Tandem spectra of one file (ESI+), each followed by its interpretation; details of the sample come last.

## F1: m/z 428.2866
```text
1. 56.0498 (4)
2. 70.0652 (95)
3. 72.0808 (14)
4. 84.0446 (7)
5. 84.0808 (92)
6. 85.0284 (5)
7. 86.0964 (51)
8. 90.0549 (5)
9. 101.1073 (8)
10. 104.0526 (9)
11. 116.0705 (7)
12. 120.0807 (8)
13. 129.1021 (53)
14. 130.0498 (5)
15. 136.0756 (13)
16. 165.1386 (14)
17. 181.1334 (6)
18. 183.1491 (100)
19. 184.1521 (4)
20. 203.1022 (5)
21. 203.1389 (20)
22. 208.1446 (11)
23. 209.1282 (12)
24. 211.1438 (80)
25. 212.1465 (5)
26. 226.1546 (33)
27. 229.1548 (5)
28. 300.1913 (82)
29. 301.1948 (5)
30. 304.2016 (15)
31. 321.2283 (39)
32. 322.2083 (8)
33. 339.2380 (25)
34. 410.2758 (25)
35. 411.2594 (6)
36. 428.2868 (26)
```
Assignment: Ion C20H38N5O5+, likely [M+H]+ of C20H37N5O5; structure open. Likely class: Polypeptides. It comes off at 2.7 min.
Possible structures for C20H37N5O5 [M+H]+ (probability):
CC(C)CC(NC(=O)C1CCCN1C(=O)C(N)CCCCN)C(=O)NC(C)C(=O)O (in silico), p=0.14
CCC(C)C(NC(=O)C1CCCN1C(=O)C(N)CCCCN)C(=O)NC(C)C(=O)O (in silico), p=0.10
something else, p=0.76
Assigned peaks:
56.0498 C3H6N+
70.0652 C4H8N+
72.0808 C4H10N+
84.0446 C4H6NO+
84.0808 C5H10N+
85.0284 C4H5O2+
86.0964 C5H12N+
90.0549 C3H8NO2+
101.1073 C5H13N2+
116.0705 C5H10NO2+
120.0807 C8H10N+
129.1021 C6H13N2O+
130.0498 C5H8NO3+
136.0756 C8H10NO+
165.1386 C10H17N2+
181.1334 C10H17N2O+
183.1491 C10H19N2O+
203.1022 C8H15N2O4+
203.1389 C9H19N2O3+
208.1446 C11H18N3O+
209.1282 C11H17N2O2+
211.1438 C11H19N2O2+
226.1546 C11H20N3O2+
229.1548 C11H21N2O3+
300.1913 C14H26N3O4+
304.2016 C17H26N3O2+
321.2283 C17H29N4O2+
322.2083 C12H28N5O5+
339.2380 C17H31N4O3+
410.2758 C20H36N5O4+
411.2594 C20H35N4O5+
428.2868 precursor

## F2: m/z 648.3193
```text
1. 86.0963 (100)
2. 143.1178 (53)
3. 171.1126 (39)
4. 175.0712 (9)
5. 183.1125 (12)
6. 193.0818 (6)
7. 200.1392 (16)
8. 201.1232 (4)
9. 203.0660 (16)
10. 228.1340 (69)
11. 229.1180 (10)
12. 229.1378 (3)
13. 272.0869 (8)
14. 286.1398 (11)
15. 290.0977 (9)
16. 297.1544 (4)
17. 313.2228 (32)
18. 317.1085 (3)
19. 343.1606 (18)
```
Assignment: Composition C26H46N7O12+; not identified further. Likely class: Polypeptides. It comes off at 2.7 min.
Assigned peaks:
86.0963 C5H12N+
143.1178 C7H15N2O+
171.1126 C8H15N2O2+
175.0712 C6H11N2O4+
183.1125 C9H15N2O2+
193.0818 C6H13N2O5+
200.1392 C9H18N3O2+
203.0660 C7H11N2O5+
228.1340 C10H18N3O3+
229.1180 C10H17N2O4+
272.0869 C10H14N3O6+
286.1398 C12H20N3O5+
290.0977 C10H16N3O7+
297.1544 C12H25O8+
313.2228 C15H29N4O3+

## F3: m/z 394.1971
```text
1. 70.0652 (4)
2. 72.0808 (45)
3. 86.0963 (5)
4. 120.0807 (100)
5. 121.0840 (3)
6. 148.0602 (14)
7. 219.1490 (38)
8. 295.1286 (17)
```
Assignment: Ion C19H28N3O6+, likely [M+H]+ of C19H27N3O6; structure open. It comes off at 2.7 min.
Possible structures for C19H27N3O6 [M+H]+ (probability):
Phe-Val-Glu, CC(C)C(NC(=O)C(N)Cc1ccccc1)C(=O)NC(CCC(=O)O)C(=O)O, p=0.23
Val-Phe-Glu, CC(C)C(N)C(=O)NC(Cc1ccccc1)C(=O)NC(CCC(=O)O)C(=O)O, p=0.05
something else, p=0.72
Assigned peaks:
72.0808 C4H10N+
86.0963 C5H12N+
120.0807 C8H10N+
148.0602 C5H10NO4+
219.1490 C13H19N2O+
295.1286 C14H19N2O5+

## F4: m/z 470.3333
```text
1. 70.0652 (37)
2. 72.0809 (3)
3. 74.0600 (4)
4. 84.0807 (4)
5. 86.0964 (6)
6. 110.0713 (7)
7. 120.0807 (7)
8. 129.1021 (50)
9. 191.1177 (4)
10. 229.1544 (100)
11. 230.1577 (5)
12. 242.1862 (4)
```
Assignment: Composition C23H44N5O5+; not identified further. It comes off at 2.7 min.
Assigned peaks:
70.0652 C4H8N+
86.0964 C5H12N+
110.0713 C5H8N3+
120.0807 C8H10N+
129.1021 C6H13N2O+
229.1544 C11H21N2O3+

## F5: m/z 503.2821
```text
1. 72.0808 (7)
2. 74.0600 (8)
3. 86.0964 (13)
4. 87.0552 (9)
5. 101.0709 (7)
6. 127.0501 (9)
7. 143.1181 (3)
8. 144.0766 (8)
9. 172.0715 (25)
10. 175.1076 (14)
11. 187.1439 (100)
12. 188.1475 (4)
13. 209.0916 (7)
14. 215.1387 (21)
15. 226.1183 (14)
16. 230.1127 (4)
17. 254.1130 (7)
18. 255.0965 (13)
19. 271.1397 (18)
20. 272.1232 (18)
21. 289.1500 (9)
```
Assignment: Ion C21H39N6O8+, likely [M+H]+ of C21H38N6O8; structure open. It comes off at 2.7 min.
Possible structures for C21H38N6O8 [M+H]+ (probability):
CC(C)CC(NC(=O)C(N)C(C)O)C(=O)NC(CC(N)=O)C(=O)NCC(=O)NC(C(=O)O)C(C)C (in silico), p=0.11
something else, p=0.89
Assigned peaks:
72.0808 C4H10N+
74.0600 C3H8NO+
86.0964 C5H12N+
87.0552 C3H7N2O+
101.0709 C4H9N2O+
127.0501 C5H7N2O2+
144.0766 C5H10N3O2+
172.0715 C6H10N3O3+
175.1076 C7H15N2O3+
187.1439 C9H19N2O2+
209.0916 C10H13N2O3+
215.1387 C10H19N2O3+
226.1183 C10H16N3O3+
254.1130 C11H16N3O4+
255.0965 C9H13N5O4+•
272.1232 C11H18N3O5+
289.1500 C11H21N4O5+

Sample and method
Study organism: Mammalia
Acquired on: Q Exactive
Study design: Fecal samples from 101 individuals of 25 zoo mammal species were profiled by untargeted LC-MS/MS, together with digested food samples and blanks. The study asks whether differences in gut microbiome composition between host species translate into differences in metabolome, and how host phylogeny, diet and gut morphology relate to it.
Method: LC-MS/MS, Q Exactive, DDA
Material: in vitro digested food
Extract: 50% methanol
Dataset: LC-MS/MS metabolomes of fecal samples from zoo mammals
Keywords: Feces
